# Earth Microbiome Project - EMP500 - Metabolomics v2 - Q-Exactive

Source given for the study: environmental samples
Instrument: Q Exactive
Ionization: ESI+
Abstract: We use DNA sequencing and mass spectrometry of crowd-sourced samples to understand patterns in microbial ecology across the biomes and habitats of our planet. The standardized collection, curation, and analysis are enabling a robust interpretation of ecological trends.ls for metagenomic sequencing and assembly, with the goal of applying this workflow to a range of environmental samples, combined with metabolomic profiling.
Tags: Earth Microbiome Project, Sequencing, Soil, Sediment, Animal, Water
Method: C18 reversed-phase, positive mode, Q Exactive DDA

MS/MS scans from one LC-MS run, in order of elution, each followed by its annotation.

MsmsSpectrum(title=1, precursor=372.2901, precursor_charge="1+", rt_seconds=286, peaks={67.0546: (48, "C5H7+"), 79.0544: (58, "C6H7+"), 81.0700: (73, "C6H9+"), 91.0542: (55, "C7H7+"), 93.0699: (67, "C7H9+"), 95.0855: (52, "C7H11+"), 105.0698: (48, "C8H9+"), 129.0698: (48, "C10H9+"), 131.0856: (67, "C10H11+"), 372.2900: (100, "C24H38NO2+ (precursor)")})
Assignment: The ion is C24H38NO2+. Estimated probability 1.00.

MsmsSpectrum(title=2, precursor=403.3321, precursor_charge="1+", rt_seconds=287, peaks={67.0546: (21, "C5H7+"), 81.0700: (22, "C6H9+"), 91.0543: (19, "C7H7+"), 93.0700: (21, "C7H9+"), 95.0856: (25, "C7H11+"), 105.0701: (19, "C8H9+"), 129.0697: (19, "C10H9+"), 131.0856: (24, "C10H11+"), 145.1013: (26, "C11H13+"), 385.3212: (100, "C25H41N2O+ (loss of H2O)")})
Assignment: Ion C25H43N2O2+; neutral C25H42N2O2, RDBE 6; structure open.

MsmsSpectrum(title=3, precursor=368.3315, precursor_charge="1+", rt_seconds=294, peaks={67.0546: (95, "C5H7+"), 79.0544: (84, "C6H7+"), 81.0701: (92, "C6H9+"), 91.0543: (100, "C7H7+"), 93.0699: (92, "C7H9+"), 95.0856: (79, "C7H11+"), 105.0699: (84, "C8H9+"), 119.0856: (54, "C9H11+"), 131.0856: (61, "C10H11+"), 368.3305: (68, "C26H42N+ (precursor)")})
Assignment: Ion formula probably C26H42N+. Estimated probability 0.68.

MsmsSpectrum(title=4, precursor=385.3578, precursor_charge="1+", rt_seconds=295, peaks={67.0546: (83, "C5H7+"), 79.0544: (78, "C6H7+"), 81.0700: (95, "C6H9+"), 91.0542: (91, "C7H7+"), 93.0699: (81, "C7H9+"), 95.0855: (84, "C7H11+"), 105.0698: (62, "C8H9+"), 131.0856: (71, "C10H11+"), 368.3312: (100, "C26H42N+ (loss of NH3)"), 385.3582: (93, "C26H45N2+ (precursor)")})
Assignment: C26H45N2+; most likely C26H44N2 as [M+H]+. No structure assigned. Estimated probability 0.82.

MsmsSpectrum(title=5, precursor=335.1619, precursor_charge="1+", rt_seconds=295, peaks={67.0546: (18, "C5H7+"), 79.0544: (19, "C6H7+"), 81.0701: (83, "C6H9+"), 93.0701: (23, "C7H9+"), 95.0855: (35, "C7H11+"), 98.9842: 67, 107.0857: (19, "C8H11+"), 121.1012: 45, 155.0105: 100, 163.1481: (34, "C12H19+")})
Assignment: The ion is C20H24NaO3+. Another ion of the same compound would help confirm this. Estimated probability 0.97.

MsmsSpectrum(title=6, precursor=309.2213, precursor_charge="1+", rt_seconds=300, peaks={67.0546: (16, "C5H7+"), 81.0702: (16, "C6H9+"), 95.0856: (14, "C7H11+"), 183.1169: (22, "C14H15+"), 197.1326: (22, "C15H17+"), 211.1482: (20, "C16H19+ (loss of C6H10O)"), 221.1326: (22, "C17H17+ (loss of C5H12O)"), 239.1435: (19, "C17H19O+ (loss of C5H10)"), 291.2110: (48, "C22H27+ (loss of H2O)"), 309.2225: (100, "C22H29O+ (precursor)")})
Assignment: The ion is C22H29O+. Estimated probability 0.92.

MsmsSpectrum(title=7, precursor=429.3474, precursor_charge="1+", rt_seconds=300, peaks={67.0546: (34, "C5H7+"), 81.0701: (47, "C6H9+"), 91.0543: (40, "C7H7+"), 93.0699: (36, "C7H9+"), 95.0856: (38, "C7H11+"), 105.0699: (35, "C8H9+"), 119.0856: (37, "C9H11+"), 131.0856: (45, "C10H11+"), 145.1012: (32, "C11H13+"), 411.3371: (100, "C27H43N2O+ (loss of H2O)")})
Assignment: Level 4: C27H44N2O2 | [M+H]+.

MsmsSpectrum(title=8, precursor=426.3372, precursor_charge="1+", rt_seconds=303, peaks={67.0547: (85, "C5H7+"), 79.0546: (77, "C6H7+"), 81.0704: (76, "C6H9+"), 91.0543: (76, "C7H7+"), 93.0701: (100, "C7H9+"), 95.0856: (42, "C7H11+"), 105.0701: (74, "C8H9+"), 107.0856: (42, "C8H11+"), 117.0701: (40, "C9H9+"), 119.0857: (60, "C9H11+")})
Assignment: Ion formula probably C28H44NO2+. Estimated probability 0.76.

MsmsSpectrum(title=9, precursor=345.2432, precursor_charge="1+", rt_seconds=305, peaks={69.0702: (31, "C5H9+"), 71.0858: 36, 81.0701: (32, "C6H9+"), 91.0542: (33, "C7H7+"), 105.0699: (35, "C8H9+"), 131.0855: (44, "C10H11+"), 171.1170: (30, "C13H15+"), 187.1481: (34, "C14H19+"), 327.2317: (100, "C22H31O2+ (loss of H2O)"), 345.2422: (66, "C22H33O3+ (precursor)")})
Assignment: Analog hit: FA 20:5;O | [M+H-H2O]+ | delta +44.0262 | +C2H4O. That gives C22H33O3+. The formula is firmer than the structure.

MsmsSpectrum(title=10, precursor=359.2219, precursor_charge="1+", rt_seconds=307, peaks={79.0543: (34, "C6H7+"), 81.0701: (45, "C6H9+"), 91.0543: (34, "C7H7+"), 93.0700: (36, "C7H9+"), 105.0699: (39, "C8H9+"), 131.0855: (59, "C10H11+"), 155.0854: (35, "C12H11+"), 173.1324: (53, "C13H17+"), 341.2100: (61, "C22H29O3+ (loss of H2O)"), 359.2217: (100, "C22H31O4+ (precursor)")})
Assignment: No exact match. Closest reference: FA 20:5;O ([M+H-H2O]+ 301.2162), shifted by +58.0055 (+C2H2O2). That gives C22H31O4+. The link is tentative.

MsmsSpectrum(title=11, precursor=430.2952, precursor_charge="1+", rt_seconds=312, peaks={56.0500: (15, "C3H6N+"), 67.0546: 4, 79.0545: 4, 86.0602: (11, "C4H8NO+"), 93.0698: 3, 95.0854: (4, "C7H11+"), 104.0706: (100, "C4H10NO2+"), 122.0812: (11, "C4H12NO3+"), 131.0856: 3, 133.0648: (4, "C9H9O+")})
Assignment: Ion formula probably C26H40NO4+. Estimated probability 0.80.

MsmsSpectrum(title=12, precursor=432.3106, precursor_charge="1+", rt_seconds=321, peaks={56.0500: (14, "C3H6N+"), 57.0340: (4, "C3H5O+"), 67.0546: (4, "C5H7+"), 81.0700: (4, "C6H9+"), 86.0601: (15, "C4H8NO+"), 95.0857: (5, "C7H11+"), 104.0706: (100, "C4H10NO2+"), 122.0811: (18, "C4H12NO3+"), 396.2797: 8, 414.3007: (9, "C26H40NO3+ (loss of H2O)")})
Assignment: The ion is C26H42NO4+. Estimated probability 1.00.

MsmsSpectrum(title=13, precursor=435.2505, precursor_charge="1+", rt_seconds=323, peaks={67.0546: (46, "C5H7+"), 71.0858: (70, "C5H11+"), 81.0700: (90, "C6H9+"), 95.0855: (77, "C7H11+"), 98.9841: (100, "H4O4P+"), 99.0804: (68, "C6H11O+"), 109.1012: (48, "C8H13+"), 149.1324: (28, "C11H17+"), 155.0103: (41, "C3H8O5P+"), 173.0209: (60, "C3H10O6P+")})
Assignment: C21H40O7P+; most likely C21H39O7P as [M+H]+. No structure assigned. Estimated probability 0.92.

MsmsSpectrum(title=14, precursor=348.2897, precursor_charge="1+", rt_seconds=324, peaks={67.0545: (14, "C5H7+"), 79.0544: (11, "C6H7+"), 81.0700: (22, "C6H9+"), 91.0542: (20, "C7H7+"), 93.0699: (17, "C7H9+"), 95.0855: (16, "C7H11+"), 105.0698: (12, "C8H9+"), 107.0855: (10, "C8H11+"), 119.0853: (9, "C9H11+"), 348.2896: (100, "C22H38NO2+ (precursor)")})
Assignment: The ion is C22H38NO2+. Estimated probability 1.00.

MsmsSpectrum(title=15, precursor=422.2898, precursor_charge="1+", rt_seconds=326, peaks={69.0702: (23, "C5H9+"), 104.0705: (72, "C4H10NO2+"), 107.0855: (8, "C8H11+"), 111.1168: (14, "C8H15+"), 122.0811: (100, "C4H12NO3+"), 149.1325: (22, "C11H17+"), 191.1065: (10, "C12H15O2+"), 205.1951: (12, "C15H25+"), 301.2161: (31, "C20H29O2+"), 422.2900: (10, "C24H40NO5+ (precursor)")})
Assignment: The ion is C24H40NO5+. Estimated probability 0.91.

MsmsSpectrum(title=16, precursor=309.2213, precursor_charge="1+", rt_seconds=332, peaks={155.0855: (15, "C12H11+"), 169.1011: (21, "C13H13+"), 183.1169: (13, "C14H15+"), 197.1324: (34, "C15H17+"), 209.1323: (14, "C16H17+"), 211.1481: (23, "C16H19+ (loss of C6H10O)"), 221.1323: (17, "C17H17+ (loss of C5H12O)"), 225.1640: (15, "C17H21+ (loss of C5H8O)"), 291.2106: (37, "C22H27+ (loss of H2O)"), 309.2211: (100, "C22H29O+ (precursor)")})
Assignment: The ion is C22H29O+. Estimated probability 0.92.

MsmsSpectrum(title=17, precursor=434.3261, precursor_charge="1+", rt_seconds=332, peaks={56.0500: (15, "C3H6N+"), 67.0545: 2, 68.0498: 2, 86.0601: (16, "C4H8NO+"), 104.0706: (100, "C4H10NO2+"), 122.0811: (15, "C4H12NO3+"), 131.0856: 3, 434.3314: (4, "C26H44NO4+ (precursor)")})
Assignment: The ion is C26H44NO4+. Estimated probability 1.00.

MsmsSpectrum(title=18, precursor=380.2795, precursor_charge="1+", rt_seconds=337, peaks={56.0500: (13, "C3H6N+"), 67.0546: (5, "C5H7+"), 81.0700: 4, 86.0602: (16, "C4H8NO+"), 91.0541: 4, 93.0699: 3, 104.0706: (100, "C4H10NO2+"), 122.0812: (17, "C4H12NO3+"), 362.2696: 3, 380.2820: (8, "C22H38NO4+ (precursor)")})
Assignment: The ion is C22H38NO4+. Estimated probability 1.00.
Candidates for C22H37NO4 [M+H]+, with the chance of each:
CCC=CCC=CCC=CCC=CCCCCC(=O)ON(CCO)CCO (in silico) 0.05
other 0.95

MsmsSpectrum(title=19, precursor=353.2683, precursor_charge="1+", rt_seconds=337, peaks={57.0340: (6, "C3H5O+"), 67.0546: (6, "C5H7+"), 81.0700: (9, "C6H9+"), 95.0855: (8, "C7H11+"), 109.1012: (7, "C8H13+"), 149.0961: (23, "C10H13O+"), 151.1118: (30, "C10H15O+"), 261.2207: (7, "C18H29O+ (loss of C3H8O3)"), 279.2317: (15, "C18H31O2+ (loss of C3H6O2)"), 353.2671: (100, "C21H37O4+ (precursor)")})
Assignment: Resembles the [M+H-H2O]+ spectrum of FA 18:1;O2 (m/z 297.2424); the precursor differs by +C3H4O. That gives C21H37O4+. Treat the relationship as a lead only.

MsmsSpectrum(title=20, precursor=374.3054, precursor_charge="1+", rt_seconds=338, peaks={67.0546: (19, "C5H7+"), 79.0544: (14, "C6H7+"), 81.0700: (19, "C6H9+"), 91.0542: (17, "C7H7+"), 93.0699: (19, "C7H9+"), 95.0855: (16, "C7H11+"), 105.0699: (13, "C8H9+"), 119.0855: (11, "C9H11+"), 131.0856: (12, "C10H11+"), 374.3053: (100, "C24H40NO2+ (precursor)")})
Assignment: The ion is C24H40NO2+. Estimated probability 0.99.

MsmsSpectrum(title=21, precursor=450.3213, precursor_charge="1+", rt_seconds=345, peaks={69.0702: (7, "C5H9+"), 95.0856: (18, "C7H11+"), 104.0706: (70, "C4H10NO2+"), 109.1013: (9, "C8H13+"), 122.0811: (100, "C4H12NO3+"), 123.1168: (7, "C9H15+"), 149.1324: (6, "C11H17+"), 163.1480: (10, "C12H19+"), 329.2480: (27, "C22H33O2+"), 450.3253: (13, "C26H44NO5+ (precursor)")})
Assignment: The ion is C26H44NO5+. Estimated probability 0.92.

MsmsSpectrum(title=22, precursor=347.2581, precursor_charge="1+", rt_seconds=348, peaks={69.0702: (39, "C5H9+"), 81.0700: (37, "C6H9+"), 91.0542: (37, "C7H7+"), 117.0698: (56, "C9H9+"), 119.0855: (48, "C9H11+"), 131.0854: (64, "C10H11+"), 143.0698: 38, 189.1635: (67, "C14H21+"), 329.2473: (100, "C22H33O2+ (loss of H2O)"), 347.2568: (52, "C22H35O3+ (precursor)")})
Assignment: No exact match. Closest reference: Carboprostacyclin, CCCCCC(O)C=CC1C(O)CC2CC(=CCCCC(=O)O)CC21 ([M+H-H2O]+ 333.2424), shifted by +14.0157 (+CH2). Ion formula C22H35O3+. The scaffold is a hypothesis.

MsmsSpectrum(title=23, precursor=412.3419, precursor_charge="1+", rt_seconds=352, peaks={56.0500: (7, "C3H6N+"), 67.0545: 3, 79.0545: (5, "C6H7+"), 93.0699: (14, "C7H9+"), 95.0854: 3, 104.0705: (100, "C4H10NO2+"), 107.0854: (5, "C8H11+"), 121.1011: 4, 135.1168: 3, 394.3311: (17, "C24H44NO3+ (loss of H2O)")})
Assignment: The ion is C24H46NO4+. Estimated probability 0.99.

MsmsSpectrum(title=24, precursor=400.3210, precursor_charge="1+", rt_seconds=354, peaks={67.0546: (30, "C5H7+"), 79.0544: (26, "C6H7+"), 81.0700: (29, "C6H9+"), 91.0542: (33, "C7H7+"), 93.0699: (30, "C7H9+"), 95.0855: (28, "C7H11+"), 105.0699: (24, "C8H9+"), 119.0855: (22, "C9H11+"), 131.0855: (27, "C10H11+"), 400.3210: (100, "C26H42NO2+ (precursor)")})
Assignment: The ion is C26H42NO2+. Estimated probability 0.99.

MsmsSpectrum(title=25, precursor=332.3158, precursor_charge="1+", rt_seconds=355, peaks={55.0547: (8, "C4H7+"), 69.0702: (9, "C5H9+"), 74.0603: (100, "C3H8NO+"), 81.0701: (6, "C6H9+"), 83.0857: (10, "C6H11+"), 95.0853: (6, "C7H11+"), 97.1011: (6, "C7H13+"), 104.0706: (12, "C4H10NO2+"), 314.3047: (40, "C19H40NO2+ (loss of H2O)"), 332.3162: (78, "C19H42NO3+ (precursor)")})
Assignment: C19H42NO3+; most likely C19H41NO3 as [M+H]+. No structure assigned. Estimated probability 0.91.

MsmsSpectrum(title=26, precursor=303.2681, precursor_charge="1+", rt_seconds=368, peaks={81.0700: (33, "C6H9+"), 93.0698: (27, "C7H9+"), 95.0855: (37, "C7H11+"), 105.0698: (26, "C8H9+"), 107.0854: (24, "C8H11+"), 119.0854: (29, "C9H11+"), 121.1011: 25, 133.1010: (28, "C10H13+"), 145.1010: (25, "C11H13+"), 303.2678: (100, "C21H35O+ (precursor)")})
Assignment: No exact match. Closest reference: FA 20:3 ([M+H-H2O]+ 289.2526), shifted by +14.0157 (+CH2). Ion formula C21H35O+. Reads as one more CH2 (methylated form or homolog).

MsmsSpectrum(title=27, precursor=165.1636, precursor_charge="1+", rt_seconds=369, peaks={55.0547: (10, "C4H7+"), 67.0546: (51, "C5H7+ (loss of C7H14)"), 69.0702: (8, "C5H9+ (loss of C7H12)"), 79.0545: 3, 81.0700: (66, "C6H9+ (loss of C6H12)"), 83.0856: (15, "C6H11+ (loss of C6H10)"), 95.0855: (100, "C7H11+ (loss of C5H10)"), 109.1012: (79, "C8H13+ (loss of C4H8)"), 123.1167: (7, "C9H15+ (loss of C3H6)"), 165.1639: (5, "C12H21+ (precursor)")})
Assignment: The ion is C12H21+. Estimated probability 1.00.

MsmsSpectrum(title=28, precursor=221.2263, precursor_charge="1+", rt_seconds=373, peaks={67.0546: (33, "C5H7+"), 69.0702: (13, "C5H9+"), 81.0700: (100, "C6H9+"), 83.0856: (9, "C6H11+"), 93.0699: (9, "C7H9+"), 95.0855: (97, "C7H11+"), 109.1012: (47, "C8H13+"), 123.1167: (20, "C9H15+ (loss of C7H14)"), 137.1325: (10, "C10H17+ (loss of C6H12)"), 221.2264: (15, "C16H29+ (precursor)")})
Assignment: The ion is C16H29+. Estimated probability 1.00.

MsmsSpectrum(title=29, precursor=197.1323, precursor_charge="1+", rt_seconds=374, peaks={67.0546: (10, "C5H7+"), 81.0701: (11, "C6H9+"), 117.0698: (7, "C9H9+ (loss of C6H8)"), 129.0699: (23, "C10H9+ (loss of C5H8)"), 131.0856: (5, "C10H11+ (loss of C5H6)"), 141.0698: (39, "C11H9+ (loss of C4H8)"), 143.0855: (4, "C11H11+ (loss of C4H6)"), 155.0855: (33, "C12H11+ (loss of C3H6)"), 169.1011: (25, "C13H13+ (loss of C2H4)"), 197.1324: (100, "C15H17+ (precursor)")})
Assignment: The ion is C15H17+. Estimated probability 1.00.

MsmsSpectrum(title=30, precursor=295.2420, precursor_charge="1+", rt_seconds=375, peaks={131.0855: (8, "C10H11+"), 171.1168: (12, "C13H15+"), 185.1324: (12, "C14H17+"), 197.1324: (9, "C15H17+ (loss of C7H14)"), 199.1481: (8, "C15H19+ (loss of C7H12)"), 211.1481: (10, "C16H19+ (loss of C6H12)"), 213.1637: (10, "C16H21+ (loss of C6H10)"), 225.1639: (11, "C17H21+ (loss of C5H10)"), 239.1795: (8, "C18H23+ (loss of C4H8)"), 295.2420: (100, "C22H31+ (precursor)")})
Assignment: The ion is C22H31+. Estimated probability 0.92.

MsmsSpectrum(title=31, precursor=432.3107, precursor_charge="1+", rt_seconds=378, peaks={56.0500: (16, "C3H6N+"), 86.0601: (15, "C4H8NO+"), 104.0706: (100, "C4H10NO2+"), 122.0811: (12, "C4H12NO3+"), 432.3116: (6, "C26H42NO4+ (precursor)")})
Assignment: The ion is C26H42NO4+. Estimated probability 1.00.

MsmsSpectrum(title=32, precursor=351.2294, precursor_charge="1+", rt_seconds=385, peaks={57.0340: (11, "C3H5O+"), 57.0704: (19, "C4H9+"), 71.0858: (17, "C5H11+"), 85.1013: (10, "C6H13+"), 98.9842: 83, 155.0103: 100})
Assignment: The ion is C22H32NaO2+. Another ion of the same compound would help confirm this. Estimated probability 0.98.

MsmsSpectrum(title=33, precursor=434.3263, precursor_charge="1+", rt_seconds=389, peaks={56.0500: (13, "C3H6N+"), 86.0601: (16, "C4H8NO+"), 104.0706: (100, "C4H10NO2+"), 122.0811: (16, "C4H12NO3+"), 182.0576: 3, 416.3209: 3, 434.3307: (8, "C26H44NO4+ (precursor)")})
Assignment: The ion is C26H44NO4+. Estimated probability 1.00.

MsmsSpectrum(title=34, precursor=287.2732, precursor_charge="1+", rt_seconds=390, peaks={81.0700: (28, "C6H9+"), 91.0542: (24, "C7H7+"), 93.0699: (22, "C7H9+"), 95.0855: (36, "C7H11+"), 105.0698: (68, "C8H9+"), 119.0855: (39, "C9H11+"), 133.1011: (51, "C10H13+"), 147.1167: (58, "C11H15+"), 161.1324: (31, "C12H17+"), 287.2732: (100, "C21H35+ (precursor)")})
Assignment: The ion is C21H35+. Estimated probability 0.99.

MsmsSpectrum(title=35, precursor=353.3049, precursor_charge="1+", rt_seconds=392, peaks={67.0546: (58, "C5H7+"), 81.0700: (100, "C6H9+"), 93.0699: (27, "C7H9+"), 95.0855: (100, "C7H11+"), 107.0855: (32, "C8H11+"), 109.1012: (71, "C8H13+"), 121.1010: 34, 123.1168: (35, "C9H15+"), 135.1168: (24, "C10H15+"), 151.1116: (31, "C10H15O+")})
Assignment: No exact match. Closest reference: FA 22:1 ([M+H]+ 339.3258), shifted by +13.9793 (+O -H2). Ion C22H41O3+, neutral C22H40O3. Most simply CH2 oxidized to a carbonyl, position undetermined. The scaffold is a hypothesis.

MsmsSpectrum(title=36, precursor=360.3471, precursor_charge="1+", rt_seconds=397, peaks={57.0703: 2, 69.0702: 2, 74.0603: (3, "C3H8NO+"), 92.0706: 2, 104.0705: (10, "C4H10NO2+"), 280.3001: (5, "C19H38N+ (loss of C2H8O3)"), 294.3157: 2, 324.3261: (8, "C21H42NO+ (loss of 2 H2O)"), 342.3366: (61, "C21H44NO2+ (loss of H2O)"), 360.3471: (100, "C21H46NO3+ (precursor)")})
Assignment: C21H46NO3+; most likely C21H45NO3 as [M+H]+. No structure assigned. Estimated probability 0.98.
Candidates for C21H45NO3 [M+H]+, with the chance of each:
3-(2-hydroxyoctadecylamino)propane-1,2-diol, CCCCCCCCCCCCCCCCC(O)CNCC(O)CO 0.21
other 0.79

MsmsSpectrum(title=37, precursor=293.2262, precursor_charge="1+", rt_seconds=400, peaks={81.0700: (18, "C6H9+"), 83.0856: (35, "C6H11+"), 95.0855: (17, "C7H11+"), 98.9842: 22, 141.0697: (19, "C11H9+"), 155.0103: 32, 183.1168: (27, "C14H15+"), 209.1324: (19, "C16H17+ (loss of C6H12)"), 211.1481: (23, "C16H19+ (loss of C6H10)"), 293.2260: (100, "C22H29+ (precursor)")})
Assignment: The ion is C22H29+. Estimated probability 0.90.

MsmsSpectrum(title=38, precursor=374.3266, precursor_charge="1+", rt_seconds=407, peaks={56.0499: (12, "C3H6N+"), 67.0546: 2, 81.0702: (6, "C6H9+"), 86.0601: (16, "C4H8NO+"), 95.0856: 4, 104.0705: (100, "C4H10NO2+"), 122.0810: (16, "C4H12NO3+"), 123.1167: 3, 251.1761: 2, 356.3122: 6})
Assignment: The ion is C21H44NO4+. Estimated probability 1.00.
